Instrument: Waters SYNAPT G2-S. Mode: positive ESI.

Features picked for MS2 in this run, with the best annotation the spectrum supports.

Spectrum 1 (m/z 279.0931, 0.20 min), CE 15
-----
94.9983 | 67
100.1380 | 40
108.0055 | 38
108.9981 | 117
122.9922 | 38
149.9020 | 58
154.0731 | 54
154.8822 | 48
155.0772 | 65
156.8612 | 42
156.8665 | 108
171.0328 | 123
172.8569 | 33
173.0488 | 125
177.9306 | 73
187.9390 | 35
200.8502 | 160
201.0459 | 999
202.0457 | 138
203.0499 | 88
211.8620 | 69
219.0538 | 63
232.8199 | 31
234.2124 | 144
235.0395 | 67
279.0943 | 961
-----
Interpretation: C18H15OP, seen as [M+H]+; assigned to Triphenylphosphine oxide, O=P(c1ccccc1)(c1ccccc1)c1ccccc1. Class: Benzene and substituted derivatives.
Assigned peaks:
  m/z 201.0459 C12H10OP+ (piece *P(=O)(c1ccccc1)c1ccccc1)
  m/z 279.0943 C18H16OP+ precursor
Chance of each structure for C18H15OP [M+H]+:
  Triphenylphosphine oxide, O=P(c1ccccc1)(c1ccccc1)c1ccccc1, p=0.99
  other, p=0.01

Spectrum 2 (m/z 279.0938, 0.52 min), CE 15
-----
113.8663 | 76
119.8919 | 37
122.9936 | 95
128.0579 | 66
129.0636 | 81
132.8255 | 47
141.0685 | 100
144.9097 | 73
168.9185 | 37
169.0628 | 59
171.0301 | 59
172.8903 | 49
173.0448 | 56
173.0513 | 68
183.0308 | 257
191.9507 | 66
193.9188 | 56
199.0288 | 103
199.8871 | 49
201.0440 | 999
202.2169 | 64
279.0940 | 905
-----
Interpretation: C18H15OP, seen as [M+H]+; assigned to Triphenylphosphine oxide, O=P(c1ccccc1)(c1ccccc1)c1ccccc1. Class: Benzene and substituted derivatives.
Assigned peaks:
  m/z 199.0288 C12H8OP+ (C6H8 lost)
  m/z 201.0440 C12H10OP+ (piece *P(=O)(c1ccccc1)c1ccccc1)
  m/z 279.0940 C18H16OP+ precursor
Chance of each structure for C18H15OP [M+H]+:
  Triphenylphosphine oxide, O=P(c1ccccc1)(c1ccccc1)c1ccccc1, p=1.00
  other, p=0.00

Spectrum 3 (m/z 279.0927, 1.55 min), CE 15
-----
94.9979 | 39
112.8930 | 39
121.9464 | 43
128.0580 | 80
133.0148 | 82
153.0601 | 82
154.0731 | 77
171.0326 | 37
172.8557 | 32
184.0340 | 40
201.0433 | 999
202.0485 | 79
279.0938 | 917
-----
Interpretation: C18H15OP, seen as [M+H]+; assigned to Triphenylphosphine oxide, O=P(c1ccccc1)(c1ccccc1)c1ccccc1. Class: Benzene and substituted derivatives.
Assigned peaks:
  m/z 201.0433 C12H10OP+ (piece *P(=O)(c1ccccc1)c1ccccc1)
  m/z 279.0938 C18H16OP+ precursor
Chance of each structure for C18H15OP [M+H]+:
  Triphenylphosphine oxide, O=P(c1ccccc1)(c1ccccc1)c1ccccc1, p=1.00
  other, p=0.00

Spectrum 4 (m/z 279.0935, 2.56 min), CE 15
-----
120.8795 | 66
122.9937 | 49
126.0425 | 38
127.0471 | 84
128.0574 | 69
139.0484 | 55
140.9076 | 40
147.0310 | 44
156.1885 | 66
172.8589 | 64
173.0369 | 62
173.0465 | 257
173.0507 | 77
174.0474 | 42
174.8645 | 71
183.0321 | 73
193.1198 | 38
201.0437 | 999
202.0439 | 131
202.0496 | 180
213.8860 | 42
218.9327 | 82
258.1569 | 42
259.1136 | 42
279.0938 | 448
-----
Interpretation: C18H15OP, seen as [M+H]+; assigned to Triphenylphosphine oxide, O=P(c1ccccc1)(c1ccccc1)c1ccccc1. Class: Benzene and substituted derivatives.
Assigned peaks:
  m/z 201.0437 C12H10OP+ (piece *P(=O)(c1ccccc1)c1ccccc1)
  m/z 279.0938 C18H16OP+ precursor
Chance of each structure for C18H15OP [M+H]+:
  Triphenylphosphine oxide, O=P(c1ccccc1)(c1ccccc1)c1ccccc1, p=1.00
  other, p=0.00

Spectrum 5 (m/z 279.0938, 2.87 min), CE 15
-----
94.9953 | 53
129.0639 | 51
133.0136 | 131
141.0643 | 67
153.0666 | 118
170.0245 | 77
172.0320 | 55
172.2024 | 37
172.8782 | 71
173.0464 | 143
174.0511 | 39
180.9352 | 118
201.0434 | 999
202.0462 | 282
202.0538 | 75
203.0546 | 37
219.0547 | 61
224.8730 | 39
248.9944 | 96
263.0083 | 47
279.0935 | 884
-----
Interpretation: C18H15OP, seen as [M+H]+; assigned to Triphenylphosphine oxide, O=P(c1ccccc1)(c1ccccc1)c1ccccc1. Class: Benzene and substituted derivatives.
Assigned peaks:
  m/z 201.0434 C12H10OP+ (piece *P(=O)(c1ccccc1)c1ccccc1)
  m/z 279.0935 C18H16OP+ precursor
Chance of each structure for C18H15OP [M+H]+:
  Triphenylphosphine oxide, O=P(c1ccccc1)(c1ccccc1)c1ccccc1, p=1.00
  other, p=0.00

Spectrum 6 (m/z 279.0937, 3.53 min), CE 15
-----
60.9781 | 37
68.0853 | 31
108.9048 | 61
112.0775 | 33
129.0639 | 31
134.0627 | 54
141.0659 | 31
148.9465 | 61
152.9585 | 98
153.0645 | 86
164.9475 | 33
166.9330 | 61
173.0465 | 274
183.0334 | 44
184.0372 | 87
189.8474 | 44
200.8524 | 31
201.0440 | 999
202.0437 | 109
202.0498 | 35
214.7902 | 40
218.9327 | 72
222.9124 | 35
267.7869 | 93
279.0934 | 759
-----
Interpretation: C18H15OP, seen as [M+H]+; assigned to Triphenylphosphine oxide, O=P(c1ccccc1)(c1ccccc1)c1ccccc1. Class: Benzene and substituted derivatives.
Assigned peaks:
  m/z 201.0440 C12H10OP+ (piece *P(=O)(c1ccccc1)c1ccccc1)
  m/z 279.0934 C18H16OP+ precursor
Chance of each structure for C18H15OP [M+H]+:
  Triphenylphosphine oxide, O=P(c1ccccc1)(c1ccccc1)c1ccccc1, p=0.94
  other, p=0.06

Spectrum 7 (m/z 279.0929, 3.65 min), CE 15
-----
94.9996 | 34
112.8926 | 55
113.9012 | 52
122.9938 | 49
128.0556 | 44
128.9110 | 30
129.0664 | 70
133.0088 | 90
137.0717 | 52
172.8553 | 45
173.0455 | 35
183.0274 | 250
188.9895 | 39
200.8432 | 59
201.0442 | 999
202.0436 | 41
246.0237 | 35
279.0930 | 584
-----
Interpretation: C18H15OP, seen as [M+H]+; assigned to Triphenylphosphine oxide, O=P(c1ccccc1)(c1ccccc1)c1ccccc1. Class: Benzene and substituted derivatives.
Assigned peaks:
  m/z 201.0442 C12H10OP+ (piece *P(=O)(c1ccccc1)c1ccccc1)
  m/z 279.0930 C18H16OP+ precursor
Chance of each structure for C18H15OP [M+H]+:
  Triphenylphosphine oxide, O=P(c1ccccc1)(c1ccccc1)c1ccccc1, p=1.00
  other, p=0.00

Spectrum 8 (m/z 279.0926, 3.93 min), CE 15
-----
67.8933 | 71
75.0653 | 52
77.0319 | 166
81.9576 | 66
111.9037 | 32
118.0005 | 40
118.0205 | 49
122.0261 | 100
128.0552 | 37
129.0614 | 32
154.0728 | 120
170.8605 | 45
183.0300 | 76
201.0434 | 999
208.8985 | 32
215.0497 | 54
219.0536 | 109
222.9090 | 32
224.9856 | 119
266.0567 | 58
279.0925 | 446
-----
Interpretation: C18H15OP, seen as [M+H]+; assigned to Triphenylphosphine oxide, O=P(c1ccccc1)(c1ccccc1)c1ccccc1. Class: Benzene and substituted derivatives.
Assigned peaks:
  m/z 201.0434 C12H10OP+ (piece *P(=O)(c1ccccc1)c1ccccc1)
  m/z 279.0925 C18H16OP+ precursor
Chance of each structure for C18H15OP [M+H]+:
  Triphenylphosphine oxide, O=P(c1ccccc1)(c1ccccc1)c1ccccc1, p=1.00
  other, p=0.00

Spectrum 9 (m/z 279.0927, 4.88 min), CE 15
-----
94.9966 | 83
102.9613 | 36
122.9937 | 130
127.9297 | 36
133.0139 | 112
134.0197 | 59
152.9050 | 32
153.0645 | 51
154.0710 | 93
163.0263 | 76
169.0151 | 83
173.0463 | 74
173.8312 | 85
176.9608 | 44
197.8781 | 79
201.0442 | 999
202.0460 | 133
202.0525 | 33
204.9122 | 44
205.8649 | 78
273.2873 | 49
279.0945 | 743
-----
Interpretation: C18H15OP, seen as [M+H]+; assigned to Triphenylphosphine oxide, O=P(c1ccccc1)(c1ccccc1)c1ccccc1. Class: Benzene and substituted derivatives.
Assigned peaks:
  m/z 201.0442 C12H10OP+ (piece *P(=O)(c1ccccc1)c1ccccc1)
  m/z 279.0945 C18H16OP+ precursor
Chance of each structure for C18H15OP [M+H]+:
  Triphenylphosphine oxide, O=P(c1ccccc1)(c1ccccc1)c1ccccc1, p=1.00
  other, p=0.00

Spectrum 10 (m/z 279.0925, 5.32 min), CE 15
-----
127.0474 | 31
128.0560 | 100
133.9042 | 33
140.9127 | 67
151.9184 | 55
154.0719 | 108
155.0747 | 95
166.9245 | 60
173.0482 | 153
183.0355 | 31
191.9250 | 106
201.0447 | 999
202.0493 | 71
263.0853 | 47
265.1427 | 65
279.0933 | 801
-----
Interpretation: C18H15OP, seen as [M+H]+; assigned to Triphenylphosphine oxide, O=P(c1ccccc1)(c1ccccc1)c1ccccc1. Class: Benzene and substituted derivatives.
Assigned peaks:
  m/z 201.0447 C12H10OP+ (piece *P(=O)(c1ccccc1)c1ccccc1)
  m/z 279.0933 C18H16OP+ precursor
Chance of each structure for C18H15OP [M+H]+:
  Triphenylphosphine oxide, O=P(c1ccccc1)(c1ccccc1)c1ccccc1, p=1.00
  other, p=0.00

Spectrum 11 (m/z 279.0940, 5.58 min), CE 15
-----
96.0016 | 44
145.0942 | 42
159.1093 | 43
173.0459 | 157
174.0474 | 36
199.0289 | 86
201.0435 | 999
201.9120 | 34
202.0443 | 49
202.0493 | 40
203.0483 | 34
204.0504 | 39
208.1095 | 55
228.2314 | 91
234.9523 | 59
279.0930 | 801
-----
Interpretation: C18H15OP, seen as [M+H]+; assigned to Triphenylphosphine oxide, O=P(c1ccccc1)(c1ccccc1)c1ccccc1. Class: Benzene and substituted derivatives.
Assigned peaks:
  m/z 199.0289 C12H8OP+ (C6H8 lost)
  m/z 201.0435 C12H10OP+ (piece *P(=O)(c1ccccc1)c1ccccc1)
  m/z 279.0930 C18H16OP+ precursor
Chance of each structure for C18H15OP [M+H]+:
  Triphenylphosphine oxide, O=P(c1ccccc1)(c1ccccc1)c1ccccc1, p=1.00
  other, p=0.00

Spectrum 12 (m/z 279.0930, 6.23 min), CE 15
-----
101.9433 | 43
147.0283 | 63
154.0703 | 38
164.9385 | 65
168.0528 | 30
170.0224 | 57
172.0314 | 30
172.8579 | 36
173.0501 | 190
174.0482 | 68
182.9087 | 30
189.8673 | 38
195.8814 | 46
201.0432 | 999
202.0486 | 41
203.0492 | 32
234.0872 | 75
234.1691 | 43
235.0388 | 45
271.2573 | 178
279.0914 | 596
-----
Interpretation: C18H15OP, seen as [M+H]+; assigned to Triphenylphosphine oxide, O=P(c1ccccc1)(c1ccccc1)c1ccccc1. Class: Benzene and substituted derivatives.
Assigned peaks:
  m/z 201.0432 C12H10OP+ (piece *P(=O)(c1ccccc1)c1ccccc1)
  m/z 279.0914 C18H16OP+ precursor
Chance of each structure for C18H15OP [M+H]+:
  Triphenylphosphine oxide, O=P(c1ccccc1)(c1ccccc1)c1ccccc1, p=1.00
  other, p=0.00

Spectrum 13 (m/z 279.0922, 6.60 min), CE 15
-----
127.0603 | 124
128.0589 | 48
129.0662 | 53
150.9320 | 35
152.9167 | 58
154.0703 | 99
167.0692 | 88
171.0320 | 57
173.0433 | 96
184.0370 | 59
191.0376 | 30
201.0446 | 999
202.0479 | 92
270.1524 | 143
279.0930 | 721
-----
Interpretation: Likely formula C18H15OP ([M+H]+, ion C18H16OP+). Class: Benzene and substituted derivatives.
Assigned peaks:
  m/z 201.0446 C12H10OP+ (C6H6 lost)
  m/z 279.0930 C18H16OP+ precursor
Chance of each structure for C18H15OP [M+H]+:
  Triphenylphosphine oxide, O=P(c1ccccc1)(c1ccccc1)c1ccccc1, p=0.10
  other, p=0.90

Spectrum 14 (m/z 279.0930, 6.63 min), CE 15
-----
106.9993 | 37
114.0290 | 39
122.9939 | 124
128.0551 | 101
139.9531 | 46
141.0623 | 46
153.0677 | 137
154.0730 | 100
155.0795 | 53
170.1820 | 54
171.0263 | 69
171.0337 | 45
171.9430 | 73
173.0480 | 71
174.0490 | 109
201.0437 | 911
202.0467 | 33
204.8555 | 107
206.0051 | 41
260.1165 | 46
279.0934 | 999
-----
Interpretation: C18H15OP, seen as [M+H]+; assigned to Triphenylphosphine oxide, O=P(c1ccccc1)(c1ccccc1)c1ccccc1. Class: Benzene and substituted derivatives.
Assigned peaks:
  m/z 201.0437 C12H10OP+ (piece *P(=O)(c1ccccc1)c1ccccc1)
  m/z 279.0934 C18H16OP+ precursor
Chance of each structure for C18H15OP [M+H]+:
  Triphenylphosphine oxide, O=P(c1ccccc1)(c1ccccc1)c1ccccc1, p=1.00
  other, p=0.00

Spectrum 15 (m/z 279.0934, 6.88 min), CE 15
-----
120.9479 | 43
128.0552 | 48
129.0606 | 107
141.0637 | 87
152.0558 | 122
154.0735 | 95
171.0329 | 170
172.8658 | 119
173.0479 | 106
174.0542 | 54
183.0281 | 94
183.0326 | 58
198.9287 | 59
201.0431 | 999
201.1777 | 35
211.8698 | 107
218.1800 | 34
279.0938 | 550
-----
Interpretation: C18H15OP, seen as [M+H]+; assigned to Triphenylphosphine oxide, O=P(c1ccccc1)(c1ccccc1)c1ccccc1. Class: Benzene and substituted derivatives.
Assigned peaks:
  m/z 201.0431 C12H10OP+ (piece *P(=O)(c1ccccc1)c1ccccc1)
  m/z 279.0938 C18H16OP+ precursor
Chance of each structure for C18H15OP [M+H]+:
  Triphenylphosphine oxide, O=P(c1ccccc1)(c1ccccc1)c1ccccc1, p=1.00
  other, p=0.00

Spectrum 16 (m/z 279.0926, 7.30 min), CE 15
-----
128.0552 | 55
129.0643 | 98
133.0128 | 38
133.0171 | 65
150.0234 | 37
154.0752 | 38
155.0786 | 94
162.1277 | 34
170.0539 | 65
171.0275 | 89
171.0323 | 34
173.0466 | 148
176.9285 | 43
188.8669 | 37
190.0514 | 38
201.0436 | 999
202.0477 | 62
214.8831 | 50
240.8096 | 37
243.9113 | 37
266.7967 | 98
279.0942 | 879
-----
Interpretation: C18H15OP, seen as [M+H]+; assigned to Triphenylphosphine oxide, O=P(c1ccccc1)(c1ccccc1)c1ccccc1. Class: Benzene and substituted derivatives.
Assigned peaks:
  m/z 201.0436 C12H10OP+ (piece *P(=O)(c1ccccc1)c1ccccc1)
  m/z 279.0942 C18H16OP+ precursor
Chance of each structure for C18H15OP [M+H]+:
  Triphenylphosphine oxide, O=P(c1ccccc1)(c1ccccc1)c1ccccc1, p=1.00
  other, p=0.00

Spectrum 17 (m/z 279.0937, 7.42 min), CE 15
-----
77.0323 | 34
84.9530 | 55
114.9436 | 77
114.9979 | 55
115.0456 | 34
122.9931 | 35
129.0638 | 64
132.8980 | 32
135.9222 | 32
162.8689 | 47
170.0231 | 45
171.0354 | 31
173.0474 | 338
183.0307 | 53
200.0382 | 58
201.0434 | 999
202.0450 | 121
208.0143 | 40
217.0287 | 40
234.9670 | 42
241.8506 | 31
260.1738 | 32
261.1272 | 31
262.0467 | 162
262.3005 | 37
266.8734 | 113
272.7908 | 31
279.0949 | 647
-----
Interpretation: C18H15OP, seen as [M+H]+; assigned to Triphenylphosphine oxide, O=P(c1ccccc1)(c1ccccc1)c1ccccc1. Class: Benzene and substituted derivatives.
Assigned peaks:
  m/z 201.0434 C12H10OP+ (piece *P(=O)(c1ccccc1)c1ccccc1)
  m/z 279.0949 C18H16OP+ precursor
Chance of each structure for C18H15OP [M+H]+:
  Triphenylphosphine oxide, O=P(c1ccccc1)(c1ccccc1)c1ccccc1, p=1.00
  other, p=0.00

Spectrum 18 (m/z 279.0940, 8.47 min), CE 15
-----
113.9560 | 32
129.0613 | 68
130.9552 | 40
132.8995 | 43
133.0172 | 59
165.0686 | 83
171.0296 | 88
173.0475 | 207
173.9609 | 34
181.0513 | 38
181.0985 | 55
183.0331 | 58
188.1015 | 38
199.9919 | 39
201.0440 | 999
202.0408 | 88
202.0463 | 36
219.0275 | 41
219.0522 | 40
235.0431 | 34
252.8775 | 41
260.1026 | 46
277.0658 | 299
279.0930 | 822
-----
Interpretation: C18H15OP, seen as [M+H]+; assigned to Triphenylphosphine oxide, O=P(c1ccccc1)(c1ccccc1)c1ccccc1. Class: Benzene and substituted derivatives.
Assigned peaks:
  m/z 201.0440 C12H10OP+ (piece *P(=O)(c1ccccc1)c1ccccc1)
  m/z 279.0930 C18H16OP+ precursor
Chance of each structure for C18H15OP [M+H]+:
  Triphenylphosphine oxide, O=P(c1ccccc1)(c1ccccc1)c1ccccc1, p=0.94
  other, p=0.06

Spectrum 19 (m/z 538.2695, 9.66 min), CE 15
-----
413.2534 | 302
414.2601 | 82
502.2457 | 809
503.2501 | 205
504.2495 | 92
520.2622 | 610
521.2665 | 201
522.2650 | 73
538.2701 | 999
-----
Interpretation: Ion C28H34F2N7O2+; neutral C28H33F2N7O2, RDBE 15; structure open.
Assigned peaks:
  m/z 520.2622 C28H32F2N7O+ (H2O lost)
  m/z 538.2701 C28H34F2N7O2+ precursor

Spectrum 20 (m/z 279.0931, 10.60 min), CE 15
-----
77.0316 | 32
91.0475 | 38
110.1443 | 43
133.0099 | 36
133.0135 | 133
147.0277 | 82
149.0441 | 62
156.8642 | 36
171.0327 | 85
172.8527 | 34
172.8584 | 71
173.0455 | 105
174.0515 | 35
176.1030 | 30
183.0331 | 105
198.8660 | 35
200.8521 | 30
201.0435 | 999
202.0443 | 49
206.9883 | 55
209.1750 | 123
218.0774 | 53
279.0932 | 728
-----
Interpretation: C18H15OP, seen as [M+H]+; assigned to Triphenylphosphine oxide, O=P(c1ccccc1)(c1ccccc1)c1ccccc1. Class: Benzene and substituted derivatives.
Assigned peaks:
  m/z 201.0435 C12H10OP+ (piece *P(=O)(c1ccccc1)c1ccccc1)
  m/z 279.0932 C18H16OP+ precursor
Chance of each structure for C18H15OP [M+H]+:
  Triphenylphosphine oxide, O=P(c1ccccc1)(c1ccccc1)c1ccccc1, p=1.00
  other, p=0.00

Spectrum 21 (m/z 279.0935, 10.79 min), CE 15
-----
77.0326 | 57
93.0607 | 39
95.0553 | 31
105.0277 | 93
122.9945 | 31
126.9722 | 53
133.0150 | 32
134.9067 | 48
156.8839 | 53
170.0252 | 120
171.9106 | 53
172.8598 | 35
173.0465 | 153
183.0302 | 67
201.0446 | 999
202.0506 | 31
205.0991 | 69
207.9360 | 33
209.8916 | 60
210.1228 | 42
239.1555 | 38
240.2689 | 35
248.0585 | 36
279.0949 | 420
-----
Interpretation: C18H15OP, seen as [M+H]+; assigned to Triphenylphosphine oxide, O=P(c1ccccc1)(c1ccccc1)c1ccccc1. Class: Benzene and substituted derivatives.
Assigned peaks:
  m/z 201.0446 C12H10OP+ (piece *P(=O)(c1ccccc1)c1ccccc1)
  m/z 279.0949 C18H16OP+ precursor
Chance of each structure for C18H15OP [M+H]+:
  Triphenylphosphine oxide, O=P(c1ccccc1)(c1ccccc1)c1ccccc1, p=0.98
  other, p=0.02

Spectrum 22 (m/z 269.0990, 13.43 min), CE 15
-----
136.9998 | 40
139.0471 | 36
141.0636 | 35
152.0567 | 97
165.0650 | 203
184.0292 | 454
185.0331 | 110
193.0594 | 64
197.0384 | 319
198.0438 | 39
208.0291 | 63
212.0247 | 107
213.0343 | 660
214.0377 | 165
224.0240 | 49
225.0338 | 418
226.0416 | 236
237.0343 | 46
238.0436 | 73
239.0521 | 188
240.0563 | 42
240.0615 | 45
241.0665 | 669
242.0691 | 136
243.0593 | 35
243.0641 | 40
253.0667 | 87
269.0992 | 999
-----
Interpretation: C17H16OS, seen as [M+H]+; assigned to 2,4-Diethyl-thioxanthen-9-one, CCc1cc(CC)c2sc3ccccc3c(=O)c2c1. Class: Benzothiophenes.
Assigned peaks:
  m/z 213.0343 C13H9OS+ (C4H8 lost)
  m/z 225.0338 C14H9OS+ (C3H8 lost)
  m/z 239.0521 C15H11OS+ (C2H6 lost)
  m/z 241.0665 C15H13OS+ (C2H4 lost)
  m/z 253.0667 C16H13OS+ (CH4 lost)
  m/z 269.0992 C17H17OS+ precursor
Chance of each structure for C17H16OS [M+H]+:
  2,4-Diethyl-thioxanthen-9-one, CCc1cc(CC)c2sc3ccccc3c(=O)c2c1, p=1.00
  other, p=0.00
